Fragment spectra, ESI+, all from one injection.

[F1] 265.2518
[[55.055,0.388] <C4H7+> | [57.035,0.065] <C3H5O+> | [57.071,0.260] <C4H9+> | [67.055,0.384] <C5H7+> | [69.071,0.592] <C5H9+> | [71.086,0.093] <C5H11+> | [79.055,0.223] <C6H7+> | [81.034,0.069] | [81.071,0.589] <C6H9+> | [83.086,0.366] <C6H11+> | [91.055,0.073] <C7H7+> | [93.070,0.321] <C7H9+> | [95.086,0.579] <C7H11+> | [97.065,0.113] <C6H9O+> | [97.102,0.302] <C7H13+> | [107.086,0.173] <C8H11+> | [109.102,0.307] <C8H13+> | [111.081,0.087] <C7H11O+> | [111.118,0.094] <C8H15+> | [121.102,0.373] <C9H13+> | [123.117,0.114] <C9H15+> | [131.086,0.073] | [135.117,0.337] <C10H15+> | [143.085,0.058] | [149.133,0.154] <C11H17+> | [172.844,0.052] | [207.254,0.051] | [247.242,0.406] <C18H31+> | [259.797,0.057] | [265.253,1.000] <precursor>]
Assignment: Lipid FA 18:1 (C18H34O2, [M+H-H2O]+), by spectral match. The chain is known only by its carbons and double bonds. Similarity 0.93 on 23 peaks. Eluted at 5 s.

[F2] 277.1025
[[56.050,0.029] <C3H6N+> | [57.071,0.029] | [84.045,1.000] <C4H6NO+> | [85.029,0.046] <C4H5O2+> | [85.048,0.016] | [98.985,0.027] | [102.055,0.242] <C4H8NO2+> | [113.000,0.026] | [115.005,0.017] | [130.050,0.355] <C5H8NO3+> | [131.053,0.014] | [148.004,0.019] | [148.061,0.523] <C5H10NO4+> | [160.133,0.034] | [164.930,0.038] | [168.066,0.086] <C8H10NO3+> | [179.107,0.015] | [180.904,0.029] | [196.061,0.034] <C9H10NO4+> | [214.072,0.055] <C9H12NO5+> | [235.169,0.084] | [242.066,0.010] <C10H12NO6+> | [259.092,0.010] | [260.076,0.056] | [277.103,0.181] <precursor>]
Assignment: [M+H]+, C10H16N2O7, OC(=O)C(N)CCC(=O)NC(CCC(=O)O)C(=O)O, .gamma.-Glutamyl-L-glutamic Acid [level 2]. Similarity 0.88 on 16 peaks. Eluted at 23 s.

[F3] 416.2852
[[59.050,0.208] <C3H7O+> | [70.066,0.048] | [73.029,0.043] <C3H5O2+> | [84.081,0.038] | [86.097,0.046] | [87.040,0.015] | [87.045,0.103] <C4H7O2+> | [89.060,1.000] <C4H9O2+> | [103.076,0.087] <C5H11O2+> | [107.071,0.019] | [131.071,0.032] | [133.086,0.553] <C6H13O3+> | [133.967,0.022] | [147.101,0.130] <C7H15O3+> | [177.113,0.215] <C8H17O4+> | [191.128,0.085] <C9H19O4+> | [195.123,0.033] | [209.139,0.022] | [235.154,0.042] | [239.149,0.031] | [253.165,0.029] | [283.178,0.024] | [297.191,0.021] | [341.218,0.035] | [369.966,0.018] | [399.260,0.197] <C18H39O9+>]
Assignment: Likely formula C18H38O9 ([M+NH4]+, ion C18H42NO9+). Class: Organooxygen compounds. Confidence 0.98. Eluted at 139 s.
Chance of each structure for C18H38O9 [M+NH4]+: CC(O)COC(C)COCCOCCOCCOCCOCCOCCO (in silico): 0.13 | COCCOCCOCCOCCOCCOCCOCCOCCCO: 0.05 | COCCOCCOCCOCCOCCOCCOCCOCCOC: 0.05 | CC(CO)OCC(C)OCCOCCOCCOCCOCCOCCO (in silico): 0.03 | something else: 0.74

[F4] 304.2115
[[55.055,0.027] | [57.034,0.021] | [58.066,0.011] | [60.082,0.084] <C3H10N+> | [67.055,0.010] | [69.034,0.025] | [71.048,0.012] | [81.070,0.012] | [83.086,0.028] | [85.029,1.000] <C4H5O2+> | [97.102,0.029] | [103.039,0.028] | [113.060,0.212] <C6H9O2+> | [125.096,0.030] | [144.102,0.015] | [145.050,0.055] <C6H9O4+> | [180.888,0.020] | [208.883,0.029] | [226.895,0.036] | [245.139,0.024] | [280.867,0.021] | [304.212,0.662] <precursor>]
Assignment: Lipid: CAR 8:0;O (C15H29NO5, [M+H]+). Eluted at 142 s.

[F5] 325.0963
[[55.019,0.014] | [56.965,0.011] | [65.039,0.039] <C5H5+> | [68.050,0.043] <C4H6N+> | [72.045,0.017] | [79.018,0.011] | [79.055,0.012] | [82.029,0.011] | [91.055,0.018] | [92.050,0.126] <C6H6N+> | [95.049,0.012] | [96.045,0.012] | [98.048,0.030] | [107.050,0.026] | [108.045,0.266] <C6H6NO+> | [110.060,0.043] <C6H8NO+> | [113.060,0.045] <C6H9O2+> | [114.063,0.022] | [126.067,0.041] <C5H8N3O+> | [127.050,0.024] | [134.059,0.011] | [134.140,0.011] | [138.065,0.011] | [139.074,0.018] | [154.061,0.368] <C6H8N3O2+> | [155.069,0.059] | [156.012,0.207] <C6H6NO2S+> | [169.084,0.041] | [170.093,0.871] <C7H12N3O2+> | [171.064,0.012] | [184.072,0.022] | [232.039,0.082] <C7H10N3O4S+> | [261.042,0.040] | [307.005,0.012] | [307.152,0.012] | [325.096,1.000] <precursor>]
Assignment: Likely formula C13H16N4O4S ([M+H]+, ion C13H17N4O4S+). Class: Benzene and substituted derivatives. Confidence 0.98. Eluted at 146 s.
Chance of each structure for C13H16N4O4S [M+H]+: COc1nc(C)nc(NS(=O)(=O)c2ccc(N)cc2)c1OC (in silico): 0.18 | COc1cc(N(C)S(=O)(=O)c2ccc(N)cc2)nc(OC)n1: 0.04 | something else: 0.78

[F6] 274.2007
[[55.055,0.041] <C4H7+> | [55.058,0.047] | [57.071,0.177] <C4H9+> | [58.038,0.044] | [69.070,0.067] | [70.066,0.048] <C4H8N+> | [71.086,0.146] <C5H11+> | [81.071,0.061] <C6H9+> | [84.045,0.364] <C4H6NO+> | [87.045,0.053] | [88.076,0.090] <C4H10NO+> | [91.055,0.039] | [94.987,0.041] | [95.086,0.068] | [102.055,1.000] <C4H8NO2+> | [121.030,0.050] | [135.117,0.044] | [148.927,0.036] | [162.076,0.641] <C6H12NO4+> | [217.964,0.039] | [236.294,0.046] | [274.201,0.574] <precursor>]
Assignment: Level 3: related to the [M+H]+ ion of aminoadipic-acid-C9:0, CCCCCCCCC(=O)NC(CCCC(=O)O)C(=O)O, with -CO (-27.9949 Da). Formula C14H27NO4, [M+H]+. The formula is firmer than the structure. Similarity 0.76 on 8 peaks. Eluted at 155 s.

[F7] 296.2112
[[67.055,0.006] <C5H7+> | [81.070,0.006] <C6H9+> | [94.066,0.015] <C6H8N+> | [95.086,0.007] <C7H11+> | [106.066,0.005] | [120.081,0.008] <C8H10N+> | [121.089,0.013] | [122.097,0.026] <C8H12N+> | [134.036,0.017] | [141.000,0.008] | [147.092,0.139] <C9H11N2+> | [148.076,0.006] | [148.112,0.007] <C10H14N+> | [150.128,0.034] <C10H16N+> | [154.061,0.015] | [155.070,0.008] | [175.123,0.073] <C11H15N2+> | [236.022,0.005] | [252.149,0.125] <C16H18N3+> | [266.165,0.019] <C17H20N3+> | [267.173,0.010] | [282.026,0.007] | [296.212,1.000] <precursor>]
Assignment: Likely formula C19H25N3 ([M+H]+, ion C19H26N3+). Confidence 0.99. Eluted at 159 s.
Chance of each structure for C19H25N3 [M+H]+: CCNc1ccc(C(=N)c2ccc(N(CC)CC)cc2)cc1 (in silico): 0.17 | CCN(CC)c1ccc(C(=N)c2ccc(N(C)C)cc2)cc1: 0.11 | something else: 0.72

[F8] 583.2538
[[57.071,0.067] <C4H9+> | [71.086,0.047] <C5H11+> | [85.102,0.036] <C6H13+> | [86.097,0.023] <C5H12N+> | [98.985,0.022] | [104.108,0.026] <C5H14NO+> | [114.072,0.060] | [155.011,0.022] | [184.074,0.026] <C9H12O4+•> | [197.108,0.032] <C13H13N2+> | [209.108,0.025] <C14H13N2+> | [223.087,0.029] <C14H11N2O+> | [223.123,0.041] | [225.102,0.038] <C14H13N2O+> | [237.102,0.076] <C15H13N2O+> | [238.110,0.048] | [251.118,0.177] <C16H15N2O+> | [280.145,0.026] <C17H18N3O+> | [283.108,0.067] <C16H15N2O3+> | [284.115,0.067] <C13H18NO6+> | [296.276,0.096] | [297.123,0.080] <C17H17N2O3+> | [304.118,0.046] | [343.129,0.254] <C18H19N2O5+> | [374.152,0.022] <C22H20N3O3+> | [388.164,0.027] <C20H24N2O6+•> | [402.182,0.045] <C24H24N3O3+> | [421.163,0.058] <C23H23N3O5+•> | [435.182,0.054] | [479.173,0.033] <C28H23N4O4+> | [495.203,0.171] <C29H27N4O4+> | [509.223,0.049] | [553.211,0.060] <C31H29N4O6+> | [566.229,0.027] <C33H32N3O6+> | [568.232,0.027] <C32H32N4O6+•> | [583.255,1.000] <precursor>]
Assignment: Likely formula C33H34N4O6 ([M+H]+, ion C33H35N4O6+). Class: Tetrapyrroles and derivatives. Confidence 0.91. Eluted at 163 s.
Chance of each structure for C33H34N4O6 [M+H]+: C=CC1=C(C)C(C=c2[nH]c(=Cc3[nH]c(C=C4NC(=O)C(C)=C4CCC(=O)O)c(CCC(=O)O)c3C)c(C)c2C=C)=NC1=O: 0.20 | C=CC1=C(C)C(=Cc2[nH]c(C=C3NC(=O)C(CCC(=O)O)=C3C)c(C)c2C=C)N=C1C=C1NC(=O)C(CCC(=O)O)=C1C: 0.10 | C=CC1=C(C)C(=O)NC1=Cc1[nH]c(C=c2[nH]c(=CC3=NC(=O)C(C)=C3CCC(=O)O)c(CCC(=O)O)c2C)c(C=C)c1C: 0.07 | something else: 0.63

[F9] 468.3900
[[55.055,0.042] <C4H7+> | [57.034,0.059] <C3H5O+> | [57.071,0.337] <C4H9+> | [58.074,0.030] | [62.061,0.035] | [67.055,0.056] <C5H7+> | [69.071,0.042] <C5H9+> | [70.095,0.025] | [70.099,0.040] | [71.086,0.228] <C5H11+> | [72.090,0.031] | [81.071,0.074] <C6H9+> | [83.086,0.044] <C6H11+> | [85.102,0.135] <C6H13+> | [86.097,0.036] | [87.045,0.032] | [89.060,1.000] | [95.086,0.081] <C7H11+> | [97.102,0.032] | [98.985,0.257] | [109.101,0.028] | [130.087,0.043] | [133.086,0.509] | [155.011,0.246] | [156.014,0.038] | [177.112,0.207] | [184.074,0.059] | [195.123,0.042] <C8H19O5+> | [239.149,0.028] | [257.248,0.060] <C16H33O2+> | [283.175,0.805] <C12H27O7+> | [313.274,0.084] | [314.277,0.489] | [450.268,0.101] | [451.364,0.194] <C24H51O7+> | [468.386,0.033]]
Assignment: Likely formula C24H50O7 ([M+NH4]+, ion C24H54NO7+). Class: Organooxygen compounds. Confidence 0.94. Eluted at 187 s.
Chance of each structure for C24H50O7 [M+NH4]+: Hexaethylene glycol monododecyl ether, CCCCCCCCCCCCOCCOCCOCCOCCOCCOCCO: 0.46 | something else: 0.54

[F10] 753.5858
[[55.055,0.137] <C4H7+> | [56.050,0.063] <C3H6N+> | [57.034,0.062] <C3H5O+> | [57.071,0.090] <C4H9+> | [67.055,0.279] <C5H7+> | [69.071,0.141] <C5H9+> | [71.074,0.180] | [71.086,0.059] <C5H11+> | [79.055,0.250] <C6H7+> | [81.071,0.243] <C6H9+> | [83.086,0.069] <C6H11+> | [86.097,1.000] <C5H12N+> | [91.055,0.264] <C7H7+> | [93.070,0.210] <C7H9+> | [95.086,0.210] <C7H11+> | [97.102,0.051] <C7H13+> | [105.070,0.135] <C8H9+> | [107.086,0.066] <C8H11+> | [119.086,0.099] <C9H11+> | [121.102,0.062] <C9H13+> | [131.086,0.054] <C10H11+> | [133.101,0.053] <C10H13+> | [146.982,0.456] <C2H5NaO4P+> | [184.073,0.078] | [294.317,0.056] <C20H40N+> | [295.320,0.056] | [308.297,0.055] <C20H38NO+> | [361.274,0.340] | [362.277,0.313] | [389.304,0.075] | [390.309,0.112] | [392.293,0.111] | [393.296,0.086] | [570.523,0.451] <C36H69NNaO2+> | [694.514,0.852] <C38H74NNaO6P+> | [753.589,0.446] <precursor>]
Assignment: Composition C41H83N2NaO6P+; not identified further. Confidence 0.99. Eluted at 203 s.

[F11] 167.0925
[[56.050,0.037] | [58.066,0.011] | [59.061,0.044] <C2H7N2+> | [68.050,0.019] | [70.066,0.023] | [82.066,0.018] | [83.061,0.026] | [84.056,0.028] | [84.081,0.020] | [85.077,0.024] | [97.076,0.027] | [98.072,0.026] | [108.056,0.010] | [109.076,0.082] <C6H9N2+> | [110.072,0.014] | [110.084,0.015] | [111.092,0.024] | [112.087,0.021] | [122.071,0.011] | [124.087,0.053] <C6H10N3+> | [125.082,1.000] <C5H9N4+> | [125.107,0.015] | [126.066,0.018] | [126.103,0.041] | [138.103,0.017] | [150.067,0.010] | [150.103,0.088] | [167.092,0.121] <precursor>]
Assignment: Likely formula C7H10N4O ([M+H]+, ion C7H11N4O+). Class: Organonitrogen compounds. Confidence 0.93. Eluted at 297 s.
Chance of each structure for C7H10N4O [M+H]+: CC(=O)Nc1nc(C)nc(C)n1 (in silico): 0.06 | CC(=O)Nc1nnc(C)c(C)n1 (in silico): 0.05 | N-[6-(methylamino)pyrimidin-4-yl]acetamide, CNc1cc(NC(C)=O)ncn1: 0.04 | something else: 0.85

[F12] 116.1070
[[57.045,0.049] | [57.071,0.090] <C4H9+> | [58.066,0.085] <C3H8N+> | [59.074,0.049] | [59.991,0.114] | [60.045,0.715] <C2H6NO+> | [70.066,1.000] <C4H8N+> | [71.050,0.053] <C4H7O+> | [71.061,0.035] | [72.082,0.085] <C4H10N+> | [74.048,0.037] | [74.061,0.057] <C3H8NO+> | [88.022,0.179] | [88.076,0.066] <C4H10NO+> | [88.873,0.030] | [98.061,0.044] | [101.084,0.041] | [116.107,0.447] <precursor>]
Assignment: Composition C6H14NO+; not identified further. Confidence 1.00. Eluted at 310 s.

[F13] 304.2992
[[58.066,0.300] <C3H8N+> | [69.992,0.013] | [88.077,0.013] | [90.977,0.021] | [91.055,0.857] <C7H7+> | [113.060,0.053] | [212.238,0.236] <C14H30N+> | [304.300,1.000] <precursor>]
Assignment: Composition C21H38N+; not identified further. Class: Benzene and substituted derivatives. Confidence 1.00. Eluted at 335 s.

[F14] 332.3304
[[57.070,0.047] <C4H9+> | [58.066,0.311] <C3H8N+> | [65.039,0.027] | [71.086,0.018] | [91.055,1.000] <C7H7+> | [95.086,0.026] | [119.086,0.055] <C9H11+> | [127.015,0.017] | [148.194,0.018] | [185.946,0.035] | [240.269,0.214] <C16H34N+> | [297.856,0.019] | [332.331,0.967] <precursor>]
Assignment: Composition C23H42N+; not identified further. Class: Benzene and substituted derivatives. Confidence 1.00. Eluted at 335 s.

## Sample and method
Organism: Mus musculus
Mass spectrometer: Q Exactive Plus
Material: lung tissue
Treatment: uninfected control
Health: healthy
Latitude and longitude as deposited: 35.19 N, 97.44 W
Method: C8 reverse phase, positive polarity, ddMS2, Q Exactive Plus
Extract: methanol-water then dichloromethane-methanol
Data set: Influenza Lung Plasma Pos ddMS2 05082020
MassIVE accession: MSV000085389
